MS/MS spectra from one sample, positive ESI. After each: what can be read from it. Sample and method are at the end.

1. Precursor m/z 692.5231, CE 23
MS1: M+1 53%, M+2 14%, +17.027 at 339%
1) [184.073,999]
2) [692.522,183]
Likely formula C37H74NO8P ([M+H]+, ion C37H75NO8P+). Class: Glycerophospholipids. It comes off at 6.6 min.
Peak formulas, by exact mass: 692.522 = C37H75NO8P+ precursor | 184.073 = C5H15NO4P+

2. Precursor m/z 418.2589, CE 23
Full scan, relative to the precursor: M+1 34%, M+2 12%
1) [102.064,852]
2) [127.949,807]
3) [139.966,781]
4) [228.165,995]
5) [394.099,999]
Not annotated. It comes off at 6.7 min.

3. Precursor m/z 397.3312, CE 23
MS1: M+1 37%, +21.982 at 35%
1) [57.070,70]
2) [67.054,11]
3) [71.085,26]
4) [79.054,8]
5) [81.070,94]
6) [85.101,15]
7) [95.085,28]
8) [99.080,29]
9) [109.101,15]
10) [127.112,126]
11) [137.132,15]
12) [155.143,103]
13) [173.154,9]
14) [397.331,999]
Composition C24H45O4+; not identified further. Class: Fatty Acyls. Possibly formed in the source. It comes off at 6.8 min.
Peak formulas, by exact mass: 397.331 = C24H45O4+ precursor | 173.154 = C10H21O2+ | 155.143 = C10H19O+ | 137.132 = C10H17+ | 127.112 = C8H15O+ | 109.101 = C8H13+ | 99.080 = C6H11O+ | 95.085 = C7H11+ | 85.101 = C6H13+ | 81.070 = C6H9+ | 79.054 = C6H7+ | 71.085 = C5H11+ | 67.054 = C5H7+ | 57.070 = C4H9+

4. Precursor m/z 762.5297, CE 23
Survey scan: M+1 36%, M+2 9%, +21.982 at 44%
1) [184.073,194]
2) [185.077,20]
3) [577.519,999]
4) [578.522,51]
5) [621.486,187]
Level 3: PS 34:1 | C40H76NO10P | [M+H]+. It comes off at 6.8 min.
Peak formulas, by exact mass: 621.486 = C34H70O7P+ | 577.519 = C37H69O4+

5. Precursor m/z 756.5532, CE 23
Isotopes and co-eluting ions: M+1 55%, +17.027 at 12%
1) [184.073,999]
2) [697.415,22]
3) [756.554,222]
Level 3: PC 34:3 | C42H78NO8P | [M+H]+. Sum composition; the individual chains are not resolved. It comes off at 6.8 min.
Peak formulas, by exact mass: 756.554 = C42H79NO8P+ precursor | 184.073 = C5H15NO4P+

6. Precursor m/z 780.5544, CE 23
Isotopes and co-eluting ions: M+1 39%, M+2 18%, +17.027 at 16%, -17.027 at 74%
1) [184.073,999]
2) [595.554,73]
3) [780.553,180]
Lipid PC 36:5 (C44H78NO8P, [M+H]+); chains and positions are not fixed. It comes off at 6.8 min.
Peak formulas, by exact mass: 184.073 = C5H15NO4P+

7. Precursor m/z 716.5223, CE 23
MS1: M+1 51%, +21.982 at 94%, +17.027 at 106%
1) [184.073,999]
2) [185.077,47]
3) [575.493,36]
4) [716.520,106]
Tentative composition C39H75NO8P+. It comes off at 6.8 min.
Peak formulas, by exact mass: 716.520 = C39H75NO8P+ precursor | 184.073 = C5H15NO4P+

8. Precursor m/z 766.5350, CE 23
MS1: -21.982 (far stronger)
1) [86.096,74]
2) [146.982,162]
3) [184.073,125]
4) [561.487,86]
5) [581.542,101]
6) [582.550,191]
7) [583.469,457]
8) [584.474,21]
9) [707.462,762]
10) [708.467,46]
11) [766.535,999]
Composition C41H78NNaO8P+; not identified further. Class: Glycerophospholipids. It comes off at 6.9 min.
Peak formulas, by exact mass: 766.535 = C41H78NNaO8P+ precursor | 707.462 = C38H69NaO8P+ loss of C3H9N | 561.487 = C36H65O4+ | 146.982 = C2H5NaO4P+ | 86.096 = C5H12N+

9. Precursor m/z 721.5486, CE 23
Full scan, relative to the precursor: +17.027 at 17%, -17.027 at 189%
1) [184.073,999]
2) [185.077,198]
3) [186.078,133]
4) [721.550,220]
Composition C38H78N2O8P+; not identified further. This ion alone may not settle the call. It comes off at 6.9 min.
Peak formulas, by exact mass: 721.550 = C38H78N2O8P+ precursor | 184.073 = C5H15NO4P+

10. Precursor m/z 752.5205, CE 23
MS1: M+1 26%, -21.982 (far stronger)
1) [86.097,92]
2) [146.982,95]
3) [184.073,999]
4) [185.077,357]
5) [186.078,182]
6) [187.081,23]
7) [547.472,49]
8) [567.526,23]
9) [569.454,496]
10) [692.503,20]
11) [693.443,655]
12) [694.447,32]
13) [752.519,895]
Composition C40H76NNaO8P+; not identified further. Class: Glycerophospholipids. It comes off at 6.9 min.
Peak formulas, by exact mass: 752.519 = C40H76NNaO8P+ precursor | 547.472 = C35H63O4+ | 146.982 = C2H5NaO4P+ | 86.097 = C5H12N+

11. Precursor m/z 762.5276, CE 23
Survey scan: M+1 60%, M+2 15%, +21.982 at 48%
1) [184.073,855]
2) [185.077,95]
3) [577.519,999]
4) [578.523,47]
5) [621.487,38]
Fragments are those of a phosphatidylserine. Mass fits PS 34:1, C40H76NO10P, as [M+H]+. Only the total of carbons and double bonds is known. It comes off at 7.0 min.
Peak formulas, by exact mass: 577.519 = C37H69O4+

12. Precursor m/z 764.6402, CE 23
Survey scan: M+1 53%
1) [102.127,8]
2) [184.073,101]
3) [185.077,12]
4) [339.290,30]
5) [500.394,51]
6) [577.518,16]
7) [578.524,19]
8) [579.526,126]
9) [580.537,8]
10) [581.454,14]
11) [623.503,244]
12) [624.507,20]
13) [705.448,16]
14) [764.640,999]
Unknown. It comes off at 7.0 min.

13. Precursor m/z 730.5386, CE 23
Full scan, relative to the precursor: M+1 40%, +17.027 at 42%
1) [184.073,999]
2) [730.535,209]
Lipid: PC 32:2 (C40H76NO8P, [M+H]+). Sum composition; the individual chains are not resolved. It comes off at 7.0 min.
Peak formulas, by exact mass: 730.535 = C40H77NO8P+ precursor | 184.073 = C5H15NO4P+

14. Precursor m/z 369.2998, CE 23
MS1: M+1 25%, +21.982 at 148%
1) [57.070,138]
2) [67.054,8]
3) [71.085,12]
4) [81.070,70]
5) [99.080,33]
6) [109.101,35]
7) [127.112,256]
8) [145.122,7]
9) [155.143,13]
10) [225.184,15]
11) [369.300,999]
Composition C22H41O4+; not identified further. Class: Fatty Acyls. Possibly formed in the source. It comes off at 7.0 min.
Peak formulas, by exact mass: 369.300 = C22H41O4+ precursor | 225.184 = C14H25O2+ | 155.143 = C10H19O+ | 127.112 = C8H15O+ | 109.101 = C8H13+ | 99.080 = C6H11O+ | 81.070 = C6H9+ | 71.085 = C5H11+ | 57.070 = C4H9+

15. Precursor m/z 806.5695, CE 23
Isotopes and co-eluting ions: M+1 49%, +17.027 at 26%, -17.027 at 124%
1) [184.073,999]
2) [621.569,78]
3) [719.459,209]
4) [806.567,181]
[M+H]+ of PC 38:6, C46H80NO8P (rule-based lipid annotation). It comes off at 7.0 min.
Peak formulas, by exact mass: 806.567 = C46H81NO8P+ precursor | 184.073 = C5H15NO4P+

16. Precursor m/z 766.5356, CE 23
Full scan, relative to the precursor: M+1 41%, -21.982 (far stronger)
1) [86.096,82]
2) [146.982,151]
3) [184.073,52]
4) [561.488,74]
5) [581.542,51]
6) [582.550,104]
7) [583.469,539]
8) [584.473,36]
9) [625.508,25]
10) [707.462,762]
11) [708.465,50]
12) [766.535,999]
Likely formula C41H78NO8P ([M+Na]+, ion C41H78NNaO8P+). Class: Glycerophospholipids. It comes off at 7.1 min.
Peak formulas, by exact mass: 766.535 = C41H78NNaO8P+ precursor | 707.462 = C38H69NaO8P+ loss of C3H9N | 561.488 = C36H65O4+ | 146.982 = C2H5NaO4P+ | 86.096 = C5H12N+

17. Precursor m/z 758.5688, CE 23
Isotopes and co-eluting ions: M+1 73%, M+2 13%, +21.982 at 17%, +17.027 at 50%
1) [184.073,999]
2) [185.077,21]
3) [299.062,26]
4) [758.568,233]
phosphatidylcholine; PC 34:2; C42H80NO8P; [M+H]+. Only the total of carbons and double bonds is known. It comes off at 7.1 min.
Peak formulas, by exact mass: 758.568 = C42H81NO8P+ precursor | 184.073 = C5H15NO4P+

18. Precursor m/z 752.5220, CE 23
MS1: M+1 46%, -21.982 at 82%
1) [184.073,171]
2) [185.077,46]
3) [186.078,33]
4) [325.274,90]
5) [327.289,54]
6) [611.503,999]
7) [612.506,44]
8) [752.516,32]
Composition C42H75NO8P+; not identified further. Class: Glycerophospholipids. It comes off at 7.1 min.
Peak formulas, by exact mass: 752.516 = C42H75NO8P+ precursor | 611.503 = C40H67O4+ | 327.289 = C20H39O3+ | 325.274 = C20H37O3+ | 184.073 = C5H15NO4P+

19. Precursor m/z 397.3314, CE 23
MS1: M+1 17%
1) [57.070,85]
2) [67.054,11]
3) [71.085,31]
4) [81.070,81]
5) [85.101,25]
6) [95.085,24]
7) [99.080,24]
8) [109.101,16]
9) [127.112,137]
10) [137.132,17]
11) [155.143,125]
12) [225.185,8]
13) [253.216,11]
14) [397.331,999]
Composition C24H45O4+; not identified further. Class: Fatty Acyls. It comes off at 7.1 min.
Peak formulas, by exact mass: 397.331 = C24H45O4+ precursor | 253.216 = C16H29O2+ | 225.185 = C14H25O2+ | 155.143 = C10H19O+ | 137.132 = C10H17+ | 127.112 = C8H15O+ | 109.101 = C8H13+ | 99.080 = C6H11O+ | 95.085 = C7H11+ | 85.101 = C6H13+ | 81.070 = C6H9+ | 71.085 = C5H11+ | 67.054 = C5H7+ | 57.070 = C4H9+

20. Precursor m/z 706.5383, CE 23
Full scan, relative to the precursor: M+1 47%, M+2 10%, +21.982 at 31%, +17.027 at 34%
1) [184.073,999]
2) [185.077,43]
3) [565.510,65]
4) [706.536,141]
Likely formula C38H76NO8P ([M+H]+, ion C38H77NO8P+). Class: Glycerophospholipids. It comes off at 7.2 min.
Peak formulas, by exact mass: 706.536 = C38H77NO8P+ precursor | 184.073 = C5H15NO4P+

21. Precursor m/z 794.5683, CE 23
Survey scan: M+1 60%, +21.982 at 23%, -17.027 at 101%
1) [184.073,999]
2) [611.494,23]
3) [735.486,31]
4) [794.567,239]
Composition C45H81NO8P+; not identified further. Class: Glycerophospholipids. It comes off at 7.2 min.
Peak formulas, by exact mass: 794.567 = C45H81NO8P+ precursor | 184.073 = C5H15NO4P+

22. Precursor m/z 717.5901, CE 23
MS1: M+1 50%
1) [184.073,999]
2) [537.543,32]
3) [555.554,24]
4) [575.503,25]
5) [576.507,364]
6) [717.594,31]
[M+H]+ of SM 35:1;O2, C40H81N2O6P (rule-based lipid annotation). Only the total of carbons and double bonds is known. It comes off at 7.2 min.
Peak formulas, by exact mass: 717.594 = C40H82N2O6P+ precursor | 184.073 = C5H15NO4P+

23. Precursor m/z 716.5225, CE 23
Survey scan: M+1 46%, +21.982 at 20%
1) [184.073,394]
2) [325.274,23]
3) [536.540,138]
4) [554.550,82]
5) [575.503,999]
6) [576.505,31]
Composition C39H75NO8P+; not identified further. Class: Glycerophospholipids. It comes off at 7.3 min.
Peak formulas, by exact mass: 575.503 = C37H67O4+ | 554.550 = C35H72NO3+ | 536.540 = C35H70NO2+ | 184.073 = C5H15NO4P+

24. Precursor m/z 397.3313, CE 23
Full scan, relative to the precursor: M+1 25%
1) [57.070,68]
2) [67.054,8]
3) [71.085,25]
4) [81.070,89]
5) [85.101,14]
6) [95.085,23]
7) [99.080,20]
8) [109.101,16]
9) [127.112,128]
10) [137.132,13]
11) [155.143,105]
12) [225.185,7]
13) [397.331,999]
Composition C24H45O4+; not identified further. Class: Fatty Acyls. Possibly formed in the source. It comes off at 7.3 min.
Peak formulas, by exact mass: 397.331 = C24H45O4+ precursor | 225.185 = C14H25O2+ | 155.143 = C10H19O+ | 137.132 = C10H17+ | 127.112 = C8H15O+ | 109.101 = C8H13+ | 99.080 = C6H11O+ | 95.085 = C7H11+ | 85.101 = C6H13+ | 81.070 = C6H9+ | 71.085 = C5H11+ | 67.054 = C5H7+ | 57.070 = C4H9+

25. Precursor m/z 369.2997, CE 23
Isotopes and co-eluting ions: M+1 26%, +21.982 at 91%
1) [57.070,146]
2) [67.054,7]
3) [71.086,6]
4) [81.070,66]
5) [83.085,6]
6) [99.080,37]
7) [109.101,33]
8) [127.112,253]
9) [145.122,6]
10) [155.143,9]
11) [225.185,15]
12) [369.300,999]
Composition C22H41O4+; not identified further. Class: Fatty Acyls. Possibly formed in the source. It comes off at 7.3 min.
Peak formulas, by exact mass: 369.300 = C22H41O4+ precursor | 225.185 = C14H25O2+ | 127.112 = C8H15O+ | 109.101 = C8H13+ | 99.080 = C6H11O+ | 81.070 = C6H9+ | 57.070 = C4H9+

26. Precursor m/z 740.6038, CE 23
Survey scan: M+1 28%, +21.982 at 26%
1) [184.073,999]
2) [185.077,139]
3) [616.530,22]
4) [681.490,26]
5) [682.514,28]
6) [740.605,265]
Unassigned. It comes off at 7.4 min.

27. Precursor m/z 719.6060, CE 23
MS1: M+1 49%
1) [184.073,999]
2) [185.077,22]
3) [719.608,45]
Lipid SM 35:0;O2 (C40H83N2O6P, [M+H]+); chains and positions are not fixed. It comes off at 7.4 min.
Peak formulas, by exact mass: 719.608 = C40H84N2O6P+ precursor | 184.073 = C5H15NO4P+

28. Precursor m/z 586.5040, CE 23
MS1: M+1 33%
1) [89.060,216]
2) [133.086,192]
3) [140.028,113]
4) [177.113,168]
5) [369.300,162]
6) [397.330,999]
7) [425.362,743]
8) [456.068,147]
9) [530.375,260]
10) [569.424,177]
Tentative composition C34H68NO6+. It comes off at 7.4 min.
Peak formulas, by exact mass: 425.362 = C26H49O4+ | 397.330 = C24H45O4+ | 369.300 = C22H41O4+

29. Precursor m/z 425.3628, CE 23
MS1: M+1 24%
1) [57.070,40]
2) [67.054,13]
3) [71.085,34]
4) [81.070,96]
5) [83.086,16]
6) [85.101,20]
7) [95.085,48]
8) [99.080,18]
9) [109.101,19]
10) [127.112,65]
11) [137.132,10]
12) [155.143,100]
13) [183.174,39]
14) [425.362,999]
Composition C26H49O4+; not identified further. Possibly formed in the source. It comes off at 7.4 min.
Peak formulas, by exact mass: 425.362 = C26H49O4+ precursor | 183.174 = C12H23O+ | 155.143 = C10H19O+ | 137.132 = C10H17+ | 127.112 = C8H15O+ | 109.101 = C8H13+ | 99.080 = C6H11O+ | 95.085 = C7H11+ | 85.101 = C6H13+ | 83.086 = C6H11+ | 81.070 = C6H9+ | 71.085 = C5H11+ | 67.054 = C5H7+ | 57.070 = C4H9+

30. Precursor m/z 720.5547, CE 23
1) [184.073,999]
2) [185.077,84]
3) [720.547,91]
Lipid PC 31:0 (C39H78NO8P, [M+H]+); chains and positions are not fixed. It comes off at 7.4 min.
Peak formulas, by exact mass: 720.547 = C39H79NO8P+ precursor | 184.073 = C5H15NO4P+

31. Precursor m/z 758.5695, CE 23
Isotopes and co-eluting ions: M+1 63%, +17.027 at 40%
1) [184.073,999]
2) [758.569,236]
Likely formula C42H80NO8P ([M+H]+, ion C42H81NO8P+). Class: Glycerophospholipids. It comes off at 7.4 min.
Peak formulas, by exact mass: 758.569 = C42H81NO8P+ precursor | 184.073 = C5H15NO4P+

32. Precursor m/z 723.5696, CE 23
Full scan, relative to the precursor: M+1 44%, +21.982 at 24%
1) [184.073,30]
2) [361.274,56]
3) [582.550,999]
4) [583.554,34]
No confident match or formula. It comes off at 7.4 min.

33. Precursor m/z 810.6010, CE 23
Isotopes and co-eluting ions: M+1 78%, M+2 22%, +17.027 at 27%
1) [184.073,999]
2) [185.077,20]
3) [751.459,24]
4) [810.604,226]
Fragments are those of a phosphatidylcholine. Mass fits PC 38:4, C46H84NO8P, as [M+H]+. Only the total of carbons and double bonds is known. It comes off at 7.5 min.
Peak formulas, by exact mass: 810.604 = C46H85NO8P+ precursor | 184.073 = C5H15NO4P+

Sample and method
Organism or sample type: Homo sapiens
Instrument: Thermo Orbitrap Exploris 240
Run details: treatment: mock infection; time: 72 hours post infection; material: cultured fibroblast cells; strain: HFF-hTERT fibroblasts; sample source: Primary human fibroblast cells (HFF)
Data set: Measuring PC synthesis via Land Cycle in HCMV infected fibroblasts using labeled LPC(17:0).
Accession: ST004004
